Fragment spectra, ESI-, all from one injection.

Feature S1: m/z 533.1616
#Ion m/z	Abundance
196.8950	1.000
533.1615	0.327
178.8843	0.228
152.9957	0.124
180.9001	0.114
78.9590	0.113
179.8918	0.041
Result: No annotation. Energy setting: 27.5.

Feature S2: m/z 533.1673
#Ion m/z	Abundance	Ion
371.1137	1.000	C20H19O7-
533.1669	0.896	C26H29O12- (precursor)
205.0500	0.389	C11H9O4-
356.0915	0.370	C19H16O7-•
59.0138	0.292	C2H3O2-
353.1043	0.277	C20H17O6-
395.1138	0.177	C22H19O7-
473.1447	0.175	C24H25O10-
120.9963	0.159
191.0715	0.154	C11H11O3-
Result: Ion formula C26H29O12-; adduct and structure open. (p = 0.93). Energy setting: 27.5.

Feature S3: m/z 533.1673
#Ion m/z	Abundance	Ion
371.1139	1.000	C20H19O7-
533.1671	0.513	C26H29O12- (precursor)
356.0903	0.359	C19H16O7-•
205.0508	0.309	C11H9O4-
176.0484	0.065
191.0710	0.065	C11H11O3-
204.0435	0.062
123.0090	0.060
175.0399	0.058	C10H7O3-
190.0268	0.056
Result: Likely formula C26H30O12 ([M-H]-, ion C26H29O12-). (p = 0.98). Energy setting: 27.5.

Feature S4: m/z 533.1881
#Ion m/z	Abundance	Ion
533.1885	1.000	C23H33O14- (precursor)
205.0508	0.838	C11H9O4-
190.0274	0.519	C10H6O4-•
223.0613	0.362	C11H11O5-
164.0479	0.294	C9H8O3-•
265.0719	0.114	C13H13O6-
149.0242	0.096	C8H5O3-
59.0138	0.092	C2H3O2-
89.0246	0.078	C3H5O3-
71.0138	0.065	C3H3O2-
Result: Ion formula C23H33O14-; adduct and structure open. (p = 1.00). Energy setting: 27.5.

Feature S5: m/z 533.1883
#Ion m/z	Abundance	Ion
115.0400	1.000	C5H7O3-
59.0138	0.704	C2H3O2-
89.0244	0.289	C3H5O3-
179.0562	0.247	C6H11O6-
119.0350	0.178	C4H7O4-
97.0294	0.161	C5H5O2-
71.0137	0.150	C3H3O2-
101.0245	0.139	C4H5O3-
113.0610	0.136	C6H9O2-
157.0510	0.132	C7H9O4-
Result: Likely formula C23H34O14 ([M-H]-, ion C23H33O14-). (p = 0.72). Energy setting: 27.5.

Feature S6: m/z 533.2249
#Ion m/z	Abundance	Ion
533.2249	1.000	C24H37O13- (precursor)
59.0138	0.229	C2H3O2-
89.0243	0.163	C3H5O3-
161.0975	0.148	C11H13O-
71.0138	0.145	C3H3O2-
187.1126	0.134	C13H15O-
101.0244	0.131	C4H5O3-
353.1036	0.122
121.0507	0.103	C4H9O4-
189.0923	0.094	C12H13O2-
Result: Likely formula C24H38O13 ([M-H]-, ion C24H37O13-). (p = 0.95). Energy setting: 27.5.

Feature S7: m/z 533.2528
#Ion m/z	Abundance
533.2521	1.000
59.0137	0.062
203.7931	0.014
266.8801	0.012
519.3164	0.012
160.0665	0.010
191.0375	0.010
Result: No confident match or formula. Energy setting: 27.5.

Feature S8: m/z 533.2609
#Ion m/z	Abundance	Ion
489.2716	1.000	C24H41O10-
447.2608	0.508	C22H39O9-
59.0139	0.363	C2H3O2-
101.0244	0.148	C4H5O3-
71.0138	0.106	C3H3O2-
429.2508	0.097	C22H37O8-
61.9883	0.084
85.0295	0.069	C4H5O2-
113.0244	0.065	C5H5O3-
83.0140	0.051	C4H3O2-
Result: Ion formula C25H41O12-; adduct and structure open. (p = 0.98). Energy setting: 27.5.

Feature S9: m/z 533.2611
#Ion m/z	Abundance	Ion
533.2611	1.000	C25H41O12- (precursor)
71.0138	0.422	C3H3O2-
101.0244	0.392	C4H5O3-
59.0138	0.326	C2H3O2-
113.0244	0.238	C5H5O3-
85.0296	0.186	C4H5O2-
89.0244	0.182	C3H5O3-
73.0295	0.149	C3H5O2-
371.2080	0.142	C19H31O7-
161.0452	0.094	C6H9O5-
Result: Ion formula C25H41O12-; adduct and structure open. (p = 1.00). Energy setting: 27.5.

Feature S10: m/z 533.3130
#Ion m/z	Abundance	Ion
533.3129	1.000	C30H45O8- (precursor)
485.2912	0.779	C29H41O6-
471.3114	0.199	C29H43O5-
453.3025	0.050	C29H41O4-
441.3018	0.047	C28H41O4-
Result: Likely formula C30H46O8 ([M-H]-, ion C30H45O8-). (p = 0.98). Energy setting: 27.5.
Possible structures for C30H46O8 [M-H]- (probability): CC1(CO)CC(O)C2(C(=O)O)CCC34CC3(C=CC3C5(C)C(O)C(O)C(O)C(C)(CO)C5CCC34C)C2C1 23%; CC1CCC2(C(=O)O)CCC3(C)C(=CCC4C5(C)CC(O)C(O)C(CO)(C(=O)O)C5CCC43C)C2C1(C)O 5%; CC1(CO)CC(O)C2(C(=O)O)CCC34CC3(C=CC3C5(C)CC(O)C(O)C(CO)(CO)C5CCC34C)C2C1 3%; none of these 69%

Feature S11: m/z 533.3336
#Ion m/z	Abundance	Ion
533.3327	1.000	C27H49O10- (precursor)
283.2643	0.885	C18H35O2-
113.0242	0.105	C5H5O3-
85.0293	0.101	C4H5O2-
75.0085	0.099	C2H3O3-
249.0610	0.090	C9H13O8-
59.0136	0.084	C2H3O2-
99.0087	0.077	C4H3O3-
71.0135	0.072	C3H3O2-
87.0086	0.035
Result: Ion formula C27H49O10-; adduct and structure open. (p = 0.99). Energy setting: 27.5.

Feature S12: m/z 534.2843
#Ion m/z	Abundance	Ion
152.9959	1.000	C3H6O5P-
534.2842	0.606	C25H45NO9P- (precursor)
78.9590	0.286	O3P-
279.2336	0.154	C18H31O2-
433.2375	0.047	C21H38O7P-
Result: Likely formula C25H46NO9P ([M-H]-, ion C25H45NO9P-). (p = 0.99). Energy setting: 27.5.
Possible structures for C25H46NO9P [M-H]- (probability): CCCCCC=CCC=CCCCCCCCC(=O)OCC(O)COP(=O)(O)OC(C)C(N)C(=O)O (in silico) 15%; CCCCCC=CCC=CCCCCCCCC(=O)OCC(O)COP(=O)(O)OCC(NC)C(=O)O (in silico) 3%; none of these 82%

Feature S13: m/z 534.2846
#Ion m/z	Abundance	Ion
152.9959	1.000	C3H6O5P-
534.2842	0.508	C25H45NO9P- (precursor)
78.9590	0.302	O3P-
279.2330	0.150	C18H31O2-
433.2381	0.047	C21H38O7P-
96.9697	0.042	H2O4P-
Result: Likely formula C25H46NO9P ([M-H]-, ion C25H45NO9P-). Likely class: Glycerophospholipids. (p = 0.99). Energy setting: 27.5.
Possible structures for C25H46NO9P [M-H]- (probability): CCCCCC=CCC=CCCCCCCCC(=O)OCC(O)COP(=O)(O)OC(C)C(N)C(=O)O (in silico) 15%; CCCCCC=CCC=CCCCCCCCC(=O)OCC(O)COP(=O)(O)OCC(NC)C(=O)O (in silico) 3%; none of these 82%

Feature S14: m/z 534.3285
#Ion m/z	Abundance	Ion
372.2758	1.000	C20H38NO5-
74.0247	0.100	C2H4NO2-
444.2972	0.100	C23H42NO7-
253.2186	0.088	C16H29O2-
101.0244	0.077	C4H5O3-
354.2664	0.077	C20H36NO4-
118.0508	0.064	C4H8NO3-
73.0294	0.057	C3H5O2-
223.2070	0.052	C15H27O-
Result: Tentative composition C26H48NO10-. (p = 0.81). Energy setting: 27.5.

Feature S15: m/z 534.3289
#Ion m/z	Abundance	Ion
255.2331	1.000	C16H31O2-
491.3241	0.150	C25H47O9-
253.0927	0.114	C9H17O8-
59.0138	0.057	C2H3O2-
Result: Ion formula C26H48NO10-; adduct and structure open. (p = 0.98). Energy setting: 27.5.

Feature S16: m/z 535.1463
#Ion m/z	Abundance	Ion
535.1462	1.000	C25H27O13- (precursor)
72.9930	0.649	C2HO3-
197.0456	0.630	C9H9O5-
179.0350	0.579	C9H7O4-
123.0453	0.312	C7H7O2-
135.0453	0.266	C8H7O2-
175.0399	0.237	C10H7O3-
161.0243	0.226	C9H5O3-
96.9599	0.163
193.0511	0.085	C10H9O4-
Result: Likely formula C25H28O13 ([M-H]-, ion C25H27O13-). (p = 0.99). Energy setting: 27.5.

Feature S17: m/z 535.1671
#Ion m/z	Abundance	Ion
191.0563	1.000	C7H11O6-
175.0248	0.144	C6H7O6-
129.0194	0.108	C5H5O4-
69.0345	0.097	C4H5O-
343.1047	0.069	C15H19O9-
191.0207	0.059	C6H7O7-
181.0505	0.055	C9H9O4-
85.0293	0.043	C4H5O2-
Result: Tentative composition C22H31O15-. (p = 0.61). Energy setting: 27.5.

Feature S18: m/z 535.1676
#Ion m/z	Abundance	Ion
111.0088	1.000	C5H3O3-
535.1682	0.443	C22H31O15- (precursor)
87.0087	0.223	C3H3O3-
173.0093	0.068	C6H5O6-
59.0138	0.057	C2H3O2-
Result: Likely formula C22H32O15 ([M-H]-, ion C22H31O15-). (p = 0.94). Energy setting: 27.5.

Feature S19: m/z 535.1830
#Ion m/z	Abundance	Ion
373.1298	1.000	C20H21O7-
217.0506	0.410	C12H9O4-
355.1187	0.399	C20H19O6-
231.0665	0.244	C13H11O4-
173.0606	0.182	C11H9O2-
535.1821	0.164	C26H31O12- (precursor)
160.0526	0.152	C10H8O2-•
123.0453	0.142	C7H7O2-
340.0960	0.142	C19H16O6-•
109.0294	0.091	C6H5O2-
Result: Likely formula C26H32O12 ([M-H]-, ion C26H31O12-). (p = 1.00). Energy setting: 27.5.

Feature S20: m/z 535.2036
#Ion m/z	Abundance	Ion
279.1088	1.000	C11H19O8-
115.0400	0.366	C5H7O3-
71.0137	0.335	C3H3O2-
99.0451	0.291	C5H7O2-
101.0244	0.233	C4H5O3-
59.0137	0.204	C2H3O2-
85.0294	0.197	C4H5O2-
113.0246	0.164	C5H5O3-
161.0454	0.154	C6H9O5-
373.1302	0.139	C20H21O7-
Result: Tentative composition C23H35O14-. (p = 0.70). Energy setting: 27.5.

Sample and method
Organism listed for the study: Coptis chinensis
Mass spectrometer: Q Exactive
Dataset: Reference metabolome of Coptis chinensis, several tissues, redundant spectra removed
